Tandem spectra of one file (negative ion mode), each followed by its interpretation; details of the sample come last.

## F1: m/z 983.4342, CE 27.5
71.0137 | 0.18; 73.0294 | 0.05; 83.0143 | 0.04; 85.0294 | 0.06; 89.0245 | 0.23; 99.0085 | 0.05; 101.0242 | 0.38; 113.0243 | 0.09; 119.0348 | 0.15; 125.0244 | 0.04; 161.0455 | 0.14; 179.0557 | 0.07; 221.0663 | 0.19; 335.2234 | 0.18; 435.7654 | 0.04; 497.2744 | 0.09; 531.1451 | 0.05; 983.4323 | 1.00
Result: C44H71O24-; most likely C44H72O24 as [M-H]-. No structure assigned.
Fragment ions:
- m/z 983.4323 C44H71O24- precursor
- m/z 335.2234 C20H31O4-
- m/z 221.0663 C8H13O7-
- m/z 179.0557 C6H11O6-
- m/z 161.0455 C6H9O5-
- m/z 125.0244 C6H5O3-
- m/z 119.0348 C4H7O4-
- m/z 113.0243 C5H5O3-
- m/z 101.0242 C4H5O3-
- m/z 99.0085 C4H3O3-
- m/z 89.0245 C3H5O3-
- m/z 85.0294 C4H5O2-
- m/z 83.0143 C4H3O2-
- m/z 73.0294 C3H5O2-
- m/z 71.0137 C3H3O2-

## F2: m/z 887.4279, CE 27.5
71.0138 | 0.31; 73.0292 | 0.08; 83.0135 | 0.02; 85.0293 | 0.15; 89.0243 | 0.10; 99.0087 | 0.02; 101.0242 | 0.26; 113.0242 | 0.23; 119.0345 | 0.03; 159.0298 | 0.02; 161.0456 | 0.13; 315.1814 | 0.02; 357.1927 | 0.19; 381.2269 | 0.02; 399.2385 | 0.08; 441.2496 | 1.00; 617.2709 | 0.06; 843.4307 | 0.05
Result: Composition C43H67O19-; not identified further.
Fragment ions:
- m/z 441.2496 C23H37O8-
- m/z 399.2385 C21H35O7-
- m/z 357.1927 C18H29O7-
- m/z 161.0456 C6H9O5-
- m/z 113.0242 C5H5O3-
- m/z 101.0242 C4H5O3-
- m/z 89.0243 C3H5O3-
- m/z 85.0293 C4H5O2-
- m/z 73.0292 C3H5O2-
- m/z 71.0138 C3H3O2-

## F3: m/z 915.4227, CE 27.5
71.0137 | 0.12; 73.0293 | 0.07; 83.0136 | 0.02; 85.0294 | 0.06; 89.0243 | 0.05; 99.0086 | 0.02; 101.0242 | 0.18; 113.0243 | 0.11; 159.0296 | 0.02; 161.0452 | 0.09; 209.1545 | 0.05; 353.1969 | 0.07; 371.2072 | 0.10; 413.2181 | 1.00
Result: Composition C44H67O20-; not identified further.
Fragment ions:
- m/z 413.2181 C21H33O8-
- m/z 371.2072 C19H31O7-
- m/z 353.1969 C19H29O6-
- m/z 209.1545 C13H21O2-
- m/z 161.0452 C6H9O5-
- m/z 113.0243 C5H5O3-
- m/z 101.0242 C4H5O3-
- m/z 89.0243 C3H5O3-
- m/z 85.0294 C4H5O2-
- m/z 73.0293 C3H5O2-
- m/z 71.0137 C3H3O2-

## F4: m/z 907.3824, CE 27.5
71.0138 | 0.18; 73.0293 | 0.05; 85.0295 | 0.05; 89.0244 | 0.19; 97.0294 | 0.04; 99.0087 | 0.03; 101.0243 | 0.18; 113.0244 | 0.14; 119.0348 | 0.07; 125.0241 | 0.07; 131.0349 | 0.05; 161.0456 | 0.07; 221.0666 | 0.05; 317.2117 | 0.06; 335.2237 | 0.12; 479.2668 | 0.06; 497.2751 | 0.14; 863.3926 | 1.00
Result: C41H63O22-; most likely C41H64O22 as [M-H]-. No structure assigned.
Fragment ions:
- m/z 863.3926 C40H63O20-
- m/z 497.2751 C26H41O9-
- m/z 479.2668 C26H39O8-
- m/z 335.2237 C20H31O4-
- m/z 317.2117 C20H29O3-
- m/z 221.0666 C8H13O7-
- m/z 161.0456 C6H9O5-
- m/z 131.0349 C5H7O4-
- m/z 125.0241 C6H5O3-
- m/z 119.0348 C4H7O4-
- m/z 113.0244 C5H5O3-
- m/z 101.0243 C4H5O3-
- m/z 89.0244 C3H5O3-
- m/z 85.0295 C4H5O2-
- m/z 73.0293 C3H5O2-
- m/z 71.0138 C3H3O2-

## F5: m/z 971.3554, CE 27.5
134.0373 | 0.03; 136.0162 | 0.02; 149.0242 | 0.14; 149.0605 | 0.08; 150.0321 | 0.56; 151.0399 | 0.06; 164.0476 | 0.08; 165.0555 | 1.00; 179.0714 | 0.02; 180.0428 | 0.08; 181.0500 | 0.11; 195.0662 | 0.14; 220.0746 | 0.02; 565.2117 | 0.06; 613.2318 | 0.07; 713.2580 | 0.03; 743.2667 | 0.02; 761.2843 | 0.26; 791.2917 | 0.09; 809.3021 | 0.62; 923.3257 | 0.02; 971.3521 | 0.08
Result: C48H59O21-; most likely C48H60O21 as [M-H]-. No structure assigned. Class: Lignan glycosides.
Fragment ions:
- m/z 971.3521 C48H59O21- precursor
- m/z 809.3021 C42H49O16-
- m/z 791.2917 C42H47O15-
- m/z 761.2843 C41H45O14-
- m/z 613.2318 C32H37O12-
- m/z 195.0662 C10H11O4-
- m/z 165.0555 C9H9O3-
- m/z 151.0399 C8H7O3-
- m/z 150.0321 C8H6O3-•
- m/z 149.0605 C9H9O2-
- m/z 149.0242 C8H5O3-

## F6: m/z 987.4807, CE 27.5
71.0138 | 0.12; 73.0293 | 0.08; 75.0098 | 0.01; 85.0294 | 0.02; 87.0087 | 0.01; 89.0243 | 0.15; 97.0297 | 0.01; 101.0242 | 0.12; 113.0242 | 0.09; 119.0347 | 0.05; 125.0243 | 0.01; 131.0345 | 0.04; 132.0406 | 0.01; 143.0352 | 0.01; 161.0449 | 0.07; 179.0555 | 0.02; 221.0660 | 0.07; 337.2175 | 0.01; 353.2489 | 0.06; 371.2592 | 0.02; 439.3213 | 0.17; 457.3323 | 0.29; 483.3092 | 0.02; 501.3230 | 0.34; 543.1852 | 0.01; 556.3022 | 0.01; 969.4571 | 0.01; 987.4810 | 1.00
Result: C48H75O21-; most likely C48H76O21 as [M-H]-. No structure assigned.
Fragment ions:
- m/z 987.4810 C48H75O21- precursor
- m/z 501.3230 C30H45O6-
- m/z 457.3323 C29H45O4-
- m/z 439.3213 C29H43O3-
- m/z 371.2592 C24H35O3-
- m/z 353.2489 C24H33O2-
- m/z 337.2175 C23H29O2-
- m/z 179.0555 C6H11O6-
- m/z 161.0449 C6H9O5-
- m/z 131.0345 C5H7O4-
- m/z 125.0243 C6H5O3-
- m/z 119.0347 C4H7O4-
- m/z 113.0242 C5H5O3-
- m/z 101.0242 C4H5O3-
- m/z 89.0243 C3H5O3-
- m/z 87.0087 C3H3O3-
- m/z 85.0294 C4H5O2-
- m/z 73.0293 C3H5O2-
- m/z 71.0138 C3H3O2-

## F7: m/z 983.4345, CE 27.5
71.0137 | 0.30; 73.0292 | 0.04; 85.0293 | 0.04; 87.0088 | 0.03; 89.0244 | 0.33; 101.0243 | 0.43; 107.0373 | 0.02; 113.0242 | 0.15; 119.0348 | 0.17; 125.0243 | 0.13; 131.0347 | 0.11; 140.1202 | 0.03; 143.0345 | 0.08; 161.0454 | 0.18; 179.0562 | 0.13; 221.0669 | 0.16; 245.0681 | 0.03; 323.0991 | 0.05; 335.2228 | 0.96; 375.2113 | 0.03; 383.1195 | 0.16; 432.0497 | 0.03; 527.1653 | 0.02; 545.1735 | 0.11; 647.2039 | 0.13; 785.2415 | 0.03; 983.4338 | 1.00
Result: C44H71O24-; most likely C44H72O24 as [M-H]-. No structure assigned.
Fragment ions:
- m/z 983.4338 C44H71O24- precursor
- m/z 647.2039 C24H39O20-
- m/z 545.1735 C20H33O17-
- m/z 383.1195 C14H23O12-
- m/z 335.2228 C20H31O4-
- m/z 323.0991 C12H19O10-
- m/z 221.0669 C8H13O7-
- m/z 179.0562 C6H11O6-
- m/z 161.0454 C6H9O5-
- m/z 143.0345 C6H7O4-
- m/z 131.0347 C5H7O4-
- m/z 125.0243 C6H5O3-
- m/z 119.0348 C4H7O4-
- m/z 113.0242 C5H5O3-
- m/z 101.0243 C4H5O3-
- m/z 89.0244 C3H5O3-
- m/z 71.0137 C3H3O2-

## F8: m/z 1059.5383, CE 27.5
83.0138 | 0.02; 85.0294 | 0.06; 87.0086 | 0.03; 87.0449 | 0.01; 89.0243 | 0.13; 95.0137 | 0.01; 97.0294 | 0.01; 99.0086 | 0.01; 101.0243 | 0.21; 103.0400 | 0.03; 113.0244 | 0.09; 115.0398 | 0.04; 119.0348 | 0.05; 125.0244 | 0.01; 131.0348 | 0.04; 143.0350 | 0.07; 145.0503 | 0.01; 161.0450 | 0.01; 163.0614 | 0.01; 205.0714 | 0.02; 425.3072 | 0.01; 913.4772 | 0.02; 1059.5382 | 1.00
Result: C52H83O22-; most likely C52H84O22 as [M-H]-. No structure assigned. Class: Prenol lipids.
Fragment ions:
- m/z 1059.5382 C52H83O22- precursor
- m/z 205.0714 C8H13O6-
- m/z 163.0614 C6H11O5-
- m/z 145.0503 C6H9O4-
- m/z 143.0350 C6H7O4-
- m/z 131.0348 C5H7O4-
- m/z 125.0244 C6H5O3-
- m/z 119.0348 C4H7O4-
- m/z 115.0398 C5H7O3-
- m/z 113.0244 C5H5O3-
- m/z 103.0400 C4H7O3-
- m/z 101.0243 C4H5O3-
- m/z 99.0086 C4H3O3-
- m/z 97.0294 C5H5O2-
- m/z 95.0137 C5H3O2-
- m/z 89.0243 C3H5O3-
- m/z 87.0449 C4H7O2-
- m/z 87.0086 C3H3O3-
- m/z 85.0294 C4H5O2-
- m/z 83.0138 C4H3O2-

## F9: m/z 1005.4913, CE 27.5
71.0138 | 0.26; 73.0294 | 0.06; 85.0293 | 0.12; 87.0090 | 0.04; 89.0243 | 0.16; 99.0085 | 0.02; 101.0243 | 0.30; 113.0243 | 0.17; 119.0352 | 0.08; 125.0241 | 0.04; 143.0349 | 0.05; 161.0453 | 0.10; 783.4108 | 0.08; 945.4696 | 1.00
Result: C48H77O22-; most likely C46H74O20 as [M+CH3COO]-. No structure assigned. Class: Steroids and steroid derivatives.
Fragment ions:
- m/z 945.4696 C46H73O20-
- m/z 161.0453 C6H9O5-
- m/z 143.0349 C6H7O4-
- m/z 125.0241 C6H5O3-
- m/z 119.0352 C4H7O4-
- m/z 113.0243 C5H5O3-
- m/z 101.0243 C4H5O3-
- m/z 89.0243 C3H5O3-
- m/z 85.0293 C4H5O2-
- m/z 73.0294 C3H5O2-
- m/z 71.0138 C3H3O2-

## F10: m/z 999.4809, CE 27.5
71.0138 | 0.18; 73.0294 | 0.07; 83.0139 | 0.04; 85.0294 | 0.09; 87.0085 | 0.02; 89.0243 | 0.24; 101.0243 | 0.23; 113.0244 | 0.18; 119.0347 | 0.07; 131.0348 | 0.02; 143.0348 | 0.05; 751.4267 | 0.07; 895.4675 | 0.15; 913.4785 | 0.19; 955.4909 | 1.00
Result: C49H75O21-; most likely C49H76O21 as [M-H]-. No structure assigned.
Fragment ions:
- m/z 955.4909 C48H75O19-
- m/z 751.4267 C40H63O13-
- m/z 143.0348 C6H7O4-
- m/z 119.0347 C4H7O4-
- m/z 113.0244 C5H5O3-
- m/z 101.0243 C4H5O3-
- m/z 89.0243 C3H5O3-
- m/z 85.0294 C4H5O2-
- m/z 83.0139 C4H3O2-
- m/z 73.0294 C3H5O2-
- m/z 71.0138 C3H3O2-

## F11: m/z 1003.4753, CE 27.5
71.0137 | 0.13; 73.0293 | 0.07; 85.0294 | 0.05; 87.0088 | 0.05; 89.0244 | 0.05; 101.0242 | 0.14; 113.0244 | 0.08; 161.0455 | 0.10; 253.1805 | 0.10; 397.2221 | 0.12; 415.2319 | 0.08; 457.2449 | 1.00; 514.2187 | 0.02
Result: Composition C48H75O22-; not identified further.
Fragment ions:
- m/z 457.2449 C23H37O9-
- m/z 253.1805 C15H25O3-
- m/z 161.0455 C6H9O5-
- m/z 113.0244 C5H5O3-
- m/z 101.0242 C4H5O3-
- m/z 89.0244 C3H5O3-
- m/z 87.0088 C3H3O3-
- m/z 85.0294 C4H5O2-
- m/z 73.0293 C3H5O2-
- m/z 71.0137 C3H3O2-

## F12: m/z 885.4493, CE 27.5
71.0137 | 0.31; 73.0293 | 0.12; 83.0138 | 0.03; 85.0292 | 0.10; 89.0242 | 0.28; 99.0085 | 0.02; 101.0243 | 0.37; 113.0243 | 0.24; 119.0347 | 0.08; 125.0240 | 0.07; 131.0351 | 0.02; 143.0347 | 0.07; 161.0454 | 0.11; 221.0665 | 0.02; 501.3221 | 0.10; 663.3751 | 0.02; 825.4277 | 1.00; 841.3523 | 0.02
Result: C44H69O18-; most likely C42H66O16 as [M+CH3COO]-. No structure assigned.
Fragment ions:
- m/z 825.4277 C42H65O16-
- m/z 501.3221 C30H45O6-
- m/z 161.0454 C6H9O5-
- m/z 143.0347 C6H7O4-
- m/z 125.0240 C6H5O3-
- m/z 119.0347 C4H7O4-
- m/z 113.0243 C5H5O3-
- m/z 101.0243 C4H5O3-
- m/z 89.0242 C3H5O3-
- m/z 85.0292 C4H5O2-
- m/z 73.0293 C3H5O2-
- m/z 71.0137 C3H3O2-

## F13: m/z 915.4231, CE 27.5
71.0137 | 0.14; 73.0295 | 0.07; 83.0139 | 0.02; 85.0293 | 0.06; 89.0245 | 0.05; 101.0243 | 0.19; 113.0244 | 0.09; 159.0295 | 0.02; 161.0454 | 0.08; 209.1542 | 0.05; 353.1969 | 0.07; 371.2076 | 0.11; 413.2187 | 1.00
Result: Composition C44H67O20-; not identified further.
Fragment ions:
- m/z 413.2187 C21H33O8-
- m/z 371.2076 C19H31O7-
- m/z 353.1969 C19H29O6-
- m/z 209.1542 C13H21O2-
- m/z 161.0454 C6H9O5-
- m/z 113.0244 C5H5O3-
- m/z 101.0243 C4H5O3-
- m/z 89.0245 C3H5O3-
- m/z 85.0293 C4H5O2-
- m/z 73.0295 C3H5O2-
- m/z 71.0137 C3H3O2-

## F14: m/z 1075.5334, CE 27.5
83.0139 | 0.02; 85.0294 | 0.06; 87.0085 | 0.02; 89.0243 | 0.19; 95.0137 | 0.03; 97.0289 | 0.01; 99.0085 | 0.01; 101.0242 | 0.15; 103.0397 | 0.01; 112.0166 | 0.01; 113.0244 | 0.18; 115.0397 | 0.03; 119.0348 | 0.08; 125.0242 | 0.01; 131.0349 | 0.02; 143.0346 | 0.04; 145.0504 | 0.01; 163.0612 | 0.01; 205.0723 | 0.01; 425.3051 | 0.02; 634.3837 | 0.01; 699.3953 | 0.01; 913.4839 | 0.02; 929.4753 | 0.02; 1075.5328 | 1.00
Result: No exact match. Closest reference: a known compound, CC1CCC2(OC1)OC1CC3C4CC=C5CC(OC6OC(C)C(OC7OC(C)C(OC8OC(CO)C(O)C(O)C8O)C(O)C7O)C(O)C6OC6OC(C)C(O)C(O)C6O)CCC5(C)C4CCC3(C)C1(O)C2C ([M-H]- 1029.5276), shifted by +46.0055 (+CH2O2). Likely C52H84O23, observed as [M-H]-. The link is tentative. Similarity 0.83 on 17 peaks.
Fragment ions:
- m/z 1075.5328 C52H83O23- precursor
- m/z 205.0723 C8H13O6-
- m/z 145.0504 C6H9O4-
- m/z 143.0346 C6H7O4-
- m/z 131.0349 C5H7O4-
- m/z 125.0242 C6H5O3-
- m/z 119.0348 C4H7O4-
- m/z 115.0397 C5H7O3-
- m/z 113.0244 C5H5O3-
- m/z 103.0397 C4H7O3-
- m/z 101.0242 C4H5O3-
- m/z 99.0085 C4H3O3-
- m/z 97.0289 C5H5O2-
- m/z 95.0137 C5H3O2-
- m/z 89.0243 C3H5O3-
- m/z 87.0085 C3H3O3-
- m/z 85.0294 C4H5O2-
- m/z 83.0139 C4H3O2-

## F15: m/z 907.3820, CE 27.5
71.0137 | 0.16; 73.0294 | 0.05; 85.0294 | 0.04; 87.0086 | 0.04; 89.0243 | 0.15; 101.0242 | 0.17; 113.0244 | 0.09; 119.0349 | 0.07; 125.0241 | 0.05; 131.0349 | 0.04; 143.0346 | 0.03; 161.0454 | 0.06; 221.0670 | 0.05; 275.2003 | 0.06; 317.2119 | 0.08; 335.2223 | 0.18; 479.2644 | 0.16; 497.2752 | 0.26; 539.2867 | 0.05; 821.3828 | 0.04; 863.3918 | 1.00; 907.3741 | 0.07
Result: C41H63O22-; most likely C41H64O22 as [M-H]-. No structure assigned.
Fragment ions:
- m/z 907.3741 C41H63O22- precursor
- m/z 863.3918 C40H63O20-
- m/z 539.2867 C28H43O10-
- m/z 497.2752 C26H41O9-
- m/z 479.2644 C26H39O8-
- m/z 335.2223 C20H31O4-
- m/z 317.2119 C20H29O3-
- m/z 221.0670 C8H13O7-
- m/z 161.0454 C6H9O5-
- m/z 131.0349 C5H7O4-
- m/z 125.0241 C6H5O3-
- m/z 119.0349 C4H7O4-
- m/z 113.0244 C5H5O3-
- m/z 101.0242 C4H5O3-
- m/z 89.0243 C3H5O3-
- m/z 85.0294 C4H5O2-
- m/z 73.0294 C3H5O2-
- m/z 71.0137 C3H3O2-

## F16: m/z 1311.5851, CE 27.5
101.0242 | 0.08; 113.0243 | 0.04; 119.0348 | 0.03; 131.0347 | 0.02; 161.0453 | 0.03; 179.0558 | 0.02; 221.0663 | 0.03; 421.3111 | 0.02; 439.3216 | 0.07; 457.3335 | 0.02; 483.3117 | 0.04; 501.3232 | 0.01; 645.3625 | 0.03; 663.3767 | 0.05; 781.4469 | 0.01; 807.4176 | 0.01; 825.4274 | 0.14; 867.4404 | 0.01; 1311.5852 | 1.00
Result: C60H95O31-; most likely C60H96O31 as [M-H]-. No structure assigned. Class: Prenol lipids.
Fragment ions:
- m/z 1311.5852 C60H95O31- precursor
- m/z 867.4404 C44H67O17-
- m/z 825.4274 C42H65O16-
- m/z 807.4176 C42H63O15-
- m/z 501.3232 C30H45O6-
- m/z 483.3117 C30H43O5-
- m/z 457.3335 C29H45O4-
- m/z 439.3216 C29H43O3-
- m/z 421.3111 C29H41O2-
- m/z 221.0663 C8H13O7-
- m/z 179.0558 C6H11O6-
- m/z 161.0453 C6H9O5-
- m/z 131.0347 C5H7O4-
- m/z 119.0348 C4H7O4-
- m/z 113.0243 C5H5O3-
- m/z 101.0242 C4H5O3-

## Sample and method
Study organism: Selaginella moellendorffii
Mass spectrometer: Q Exactive
Dataset: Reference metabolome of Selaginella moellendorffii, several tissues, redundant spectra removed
